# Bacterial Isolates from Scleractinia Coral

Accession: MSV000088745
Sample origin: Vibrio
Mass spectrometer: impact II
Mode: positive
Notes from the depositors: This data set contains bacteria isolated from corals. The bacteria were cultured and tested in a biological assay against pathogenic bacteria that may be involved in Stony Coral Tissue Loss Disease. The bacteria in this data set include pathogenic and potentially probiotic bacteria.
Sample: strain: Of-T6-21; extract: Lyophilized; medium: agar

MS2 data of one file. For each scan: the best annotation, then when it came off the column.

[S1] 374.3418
79.054 (29) | 105.069 (999) "C8H9+" | 122.096 (184) "C8H12N+" | 374.341 (704) "C25H44NO+ precursor"
Annotation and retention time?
C25H44NO+; most likely C25H43NO as [M+H]+. No structure assigned. Class: Fatty Acyls. (p = 1.00). RT = 18.7 min

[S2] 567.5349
83.085 (67) "C6H11+" | 95.085 (50) "C7H11+" | 97.101 (87) "C7H13+" | 121.100 (67) "C9H13+" | 135.116 (82) "C10H15+" | 149.132 (74) "C11H17+" | 265.252 (189) "C18H33O+" | 271.263 (999) "C17H35O2+" | 297.279 (330) "C19H37O2+" | 314.212 (80)
What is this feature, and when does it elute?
The ion is C36H71O4+. Class: Fatty Acyls. (p = 0.97). RT = 19.2 min

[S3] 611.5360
70.065 (292) "C4H8N+" | 83.085 (30) | 115.086 (999) "C5H11N2O+" | 116.070 (217) "C5H10NO2+" | 133.097 (68) "C5H13N2O2+" | 141.066 (28) | 159.076 (40) | 223.205 (29) | 338.270 (69) | 611.535 (563) "C36H71N2O5+ precursor"
Which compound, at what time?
C36H71N2O5+; most likely C36H70N2O5 as [M+H]+. No structure assigned. Class: Carboxylic acids and derivatives. (p = 1.00). RT = 22.9 min.
Ranked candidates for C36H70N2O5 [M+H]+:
- CCCCCCCCCCCCCCCC(=O)OC(CCCCCCC)CCCCCCC(=O)NC(CCCN)C(=O)O 0.09
- CCCCCCCCCCCCCCCC(=O)OC(CCCCCCCCCCCC)CC(=O)NC(CCCN)C(=O)O (in silico) 0.06
- not listed 0.85

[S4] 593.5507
83.085 (145) "C6H11+" | 95.085 (157) "C7H11+" | 97.101 (180) "C7H13+" | 109.101 (126) "C8H13+" | 121.101 (176) "C9H13+" | 135.116 (205) "C10H15+" | 149.132 (169) "C11H17+" | 247.242 (433) "C18H31+" | 265.252 (634) "C18H33O+" | 297.279 (999) "C19H37O2+"
Which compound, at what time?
The ion is C38H73O4+. Class: Fatty Acyls. (p = 0.98). RT = 19.3 min

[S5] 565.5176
83.085 (77) "C6H11+" | 95.085 (92) "C7H11+" | 97.101 (112) "C7H13+" | 121.101 (124) "C9H13+" | 135.116 (150) "C10H15+" | 149.132 (108) "C11H17+" | 163.148 (80) "C12H19+" | 233.226 (385) "C17H29+" | 251.236 (551) "C17H31O+" | 283.262 (999) "C18H35O2+"
What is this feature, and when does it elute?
The ion is C36H69O4+. Class: Fatty Acyls. (p = 1.00). RT = 18.7 min

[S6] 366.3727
69.070 (60) "C5H9+" | 83.085 (131) "C6H11+" | 95.085 (82) "C7H11+" | 97.101 (113) "C7H13+" | 109.101 (54) "C8H13+" | 111.117 (62) "C8H15+" | 135.117 (54) "C10H15+" | 349.346 (233) "C24H45O+" | 366.372 (999) "C24H48NO+ precursor"
Which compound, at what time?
The ion is C24H48NO+. Class: Fatty Acyls. (p = 1.00). RT = 20.2 min

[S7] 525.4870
83.085 (65) "C6H11+" | 95.085 (49) "C7H11+" | 97.101 (70) "C7H13+" | 121.101 (66) "C9H13+" | 135.117 (84) "C10H15+" | 149.132 (54) "C11H17+" | 219.211 (191) "C16H27+" | 237.221 (250) "C16H29O+" | 257.247 (999) "C16H33O2+" | 269.246 (343) "C17H33O2+"
Identity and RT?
The ion is C33H65O4+. Class: Fatty Acyls. (p = 0.99). RT = 18.3 min

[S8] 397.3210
117.069 (16) | 144.080 (999) "C10H10N+" | 145.083 (100) | 161.107 (90) "C10H13N2+" | 380.295 (11) | 397.320 (157) "C26H41N2O+ precursor"
What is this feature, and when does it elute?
C26H41N2O+; most likely C26H40N2O as [M+H]+. No structure assigned. Class: Indoles and derivatives. (p = 0.93). RT = 16.4 min

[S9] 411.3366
117.069 (11) | 144.080 (999) "C10H10N+" | 161.106 (104) "C10H13N2+" | 411.336 (177) "C27H43N2O+ precursor"
Annotation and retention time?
C27H43N2O+; most likely C27H42N2O as [M+H]+. No structure assigned. Class: Indoles and derivatives. (p = 0.99). RT = 17.1 min

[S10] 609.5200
70.065 (311) "C4H8N+" | 83.085 (27) | 95.085 (30) | 109.101 (24) | 115.086 (999) "C5H11N2O+" | 133.097 (67) "C5H13N2O2+" | 141.065 (25) | 159.077 (33) | 338.269 (55) "C20H36NO3+" | 609.519 (506) "C36H69N2O5+ precursor"
Annotation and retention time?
The ion is C36H69N2O5+. Class: Carboxylic acids and derivatives. (p = 1.00). RT = 21.6 min

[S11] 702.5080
81.070 (132) "C6H9+" | 95.085 (191) "C7H11+" | 97.101 (142) "C7H13+" | 109.101 (135) "C8H13+" | 121.101 (149) "C9H13+" | 135.117 (179) "C10H15+" | 149.132 (103) "C11H17+" | 237.221 (85) "C16H29O+" | 561.487 (999) "C36H65O4+" | 702.506 (426) "C38H73NO8P+ precursor"
What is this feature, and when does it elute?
Fragments are those of a phosphatidylethanolamine. Mass fits PE 33:2, C38H72NO8P, as [M+H]+. RT = 23.7 min

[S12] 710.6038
70.065 (122) "C4H8N+" | 104.070 (48) "C4H10NO2+" | 115.086 (999) "C5H11N2O+" | 141.066 (65) "C6H9N2O2+" | 201.123 (37) | 319.274 (38) | 337.285 (57) "C20H37N2O2+" | 351.301 (67) "C21H39N2O2+" | 495.266 (37) | 710.602 (453) "C41H80N3O6+ precursor"
Annotation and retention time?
C41H80N3O6+; most likely C41H79N3O6 as [M+H]+. No structure assigned. (p = 0.91). RT = 23.5 min.
Ranked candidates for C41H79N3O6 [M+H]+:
- CCCCCCCCCCCCCCCC(=O)OC(CCCCCCCCCCCCC)CC(=O)NC(CCCN)C(=O)NCCCC(=O)O (in silico) 0.11
- not listed 0.89

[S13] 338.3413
83.085 (103) "C6H11+" | 88.112 (117) "C5H14N+" | 95.085 (110) "C7H11+" | 109.101 (62) "C8H13+" | 121.101 (36) "C9H13+" | 156.139 (40) | 319.299 (70) | 338.341 (999) "C22H44NO+ precursor"
Identity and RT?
The ion is C22H44NO+. (p = 0.95). RT = 17.8 min.
Ranked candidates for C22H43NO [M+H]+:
- N-pentylheptadec-9-enamide, CCCCCCCC=CCCCCCCCC(=O)NCCCCC 0.22
- N-butyloctadec-9-enamide, CCCCCCCCC=CCCCCCCCC(=O)NCCCC 0.07
- not listed 0.71

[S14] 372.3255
79.054 (29) | 83.085 (19) | 95.085 (17) | 105.069 (999) "C8H9+" | 122.096 (169) "C8H12N+" | 148.076 (17) | 372.326 (743) "C25H42NO+ precursor"
Identity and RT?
C25H42NO+; most likely C25H41NO as [M+H]+. No structure assigned. Class: Benzene and substituted derivatives. (p = 0.97). RT = 17.6 min

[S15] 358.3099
79.054 (39) | 83.085 (27) | 95.085 (15) | 103.054 (34) | 105.069 (999) "C8H9+" | 106.073 (80) | 122.096 (144) "C8H12N+" | 148.075 (18) | 296.294 (14) | 358.309 (616) "C24H40NO+ precursor"
What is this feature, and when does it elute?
C24H40NO+; most likely C24H39NO as [M+H]+. No structure assigned. (p = 0.96). RT = 16.9 min

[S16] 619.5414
70.065 (171) "C4H8N+" | 115.086 (999) "C5H11N2O+" | 141.065 (50) "C6H9N2O2+" | 619.540 (163) "C38H71N2O4+ precursor"
Which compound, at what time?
The ion is C38H71N2O4+. This ion alone may not settle the call. (p = 0.93). RT = 22.6 min

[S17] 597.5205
70.065 (328) "C4H8N+" | 97.076 (30) | 115.086 (999) "C5H11N2O+" | 133.097 (72) "C5H13N2O2+" | 141.066 (30) | 159.077 (32) | 209.190 (32) | 324.254 (64) "C19H34NO3+" | 338.269 (31) | 597.520 (599) "C35H69N2O5+ precursor"
Annotation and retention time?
C35H69N2O5+; most likely C35H68N2O5 as [M+H]+. No structure assigned. Class: Carboxylic acids and derivatives. (p = 0.99). RT = 21.9 min.
Ranked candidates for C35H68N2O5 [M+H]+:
- CCCCCCCCCCCCCCCC(=O)OC(CCCCCCCCCCC)CC(=O)NC(CCCN)C(=O)O (in silico) 0.17
- CCCCCCCCCCCCCCCC(=O)OC(CCCCCC)CCCCCCC(=O)NC(CCCN)C(=O)O 0.13
- not listed 0.70

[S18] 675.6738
83.085 (64) "C6H11+" | 95.085 (78) "C7H11+" | 97.101 (95) "C7H13+" | 111.117 (63) "C8H15+" | 135.116 (67) "C10H15+" | 149.132 (54) "C11H17+" | 197.081 (58) | 240.232 (101) "C15H30NO+" | 268.263 (220) "C17H34NO+" | 338.341 (999) "C22H44NO+"
Identity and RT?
The ion is C44H87N2O2+. Class: Fatty Acyls. (p = 0.99). RT = 19.1 min

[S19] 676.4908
83.085 (126) "C6H11+" | 95.085 (279) "C7H11+" | 109.101 (148) "C8H13+" | 115.087 (140) | 123.116 (101) "C9H15+" | 219.210 (51) "C16H27+" | 237.221 (64) "C16H29O+" | 280.264 (64) | 535.470 (999) "C34H63O4+" | 676.490 (339) "C36H71NO8P+ precursor"
What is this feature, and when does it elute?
Level 3: PE 31:1 | C36H70NO8P | [M+H]+. RT = 23.5 min

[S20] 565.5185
83.085 (170) "C6H11+" | 95.085 (196) "C7H11+" | 97.101 (167) "C7H13+" | 109.100 (141) "C8H13+" | 121.101 (137) "C9H13+" | 135.116 (174) "C10H15+" | 149.132 (127) "C11H17+" | 247.242 (246) "C18H31+" | 265.252 (999) "C18H33O+" | 283.263 (687) "C18H35O2+"
What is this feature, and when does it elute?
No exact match. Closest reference: DG 36:2 ([M+H]+ 621.5453), shifted by -56.0262 (-C3H4O). Ion C36H69O4+, neutral C36H68O4. The formula is firmer than the structure. RT = 17.1 min

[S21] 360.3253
79.054 (32) | 85.101 (12) | 95.086 (14) | 105.069 (999) "C8H9+" | 122.096 (145) "C8H12N+" | 360.326 (539) "C24H42NO+ precursor"
Identity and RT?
C24H42NO+; most likely C24H41NO as [M+H]+. No structure assigned. Class: Fatty Acyls. (p = 0.99). RT = 18.0 min.
Ranked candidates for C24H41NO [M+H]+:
- C16 0 N-Acyl 2-phenylethylamine, CCCCCCCCCCCCCCCC(=O)NCCc1ccccc1 0.30
- not listed 0.70

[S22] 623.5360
70.065 (330) "C4H8N+" | 95.085 (32) | 115.086 (999) "C5H11N2O+" | 116.070 (248) "C5H10NO2+" | 133.097 (88) "C5H13N2O2+" | 159.076 (39) | 350.270 (37) | 352.285 (36) | 622.030 (63) | 623.535 (660) "C37H71N2O5+ precursor"
Which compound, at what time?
C37H71N2O5+; most likely C37H70N2O5 as [M+H]+. No structure assigned. Class: Carboxylic acids and derivatives. (p = 0.98). RT = 22.0 min.
Ranked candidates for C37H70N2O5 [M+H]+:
- CCCCCCC=CCCCCCCCC(=O)OC(CCCCCCCCCCCCC)CC(=O)NC(CCCN)C(=O)O (in silico) 0.12
- CCCCCCC=CCCCCCCCC(=O)OC(CCCCCCCC)CCCCCCC(=O)NC(CCCN)C(=O)O 0.10
- CCCCCCC=CCCCCCCCC(=O)OC(CCCCCCC)CCCCCCCC(=O)NC(CCCN)C(=O)O (in silico) 0.03
- not listed 0.75

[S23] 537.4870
81.069 (83) "C6H9+" | 83.085 (126) "C6H11+" | 95.085 (102) "C7H11+" | 97.101 (125) "C7H13+" | 121.101 (146) "C9H13+" | 135.116 (159) "C10H15+" | 149.132 (115) "C11H17+" | 219.210 (470) "C16H27+" | 237.221 (646) "C16H29O+" | 269.247 (999) "C17H33O2+"
Annotation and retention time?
The ion is C34H65O4+. Class: Fatty Acyls. (p = 0.99). RT = 18.2 min
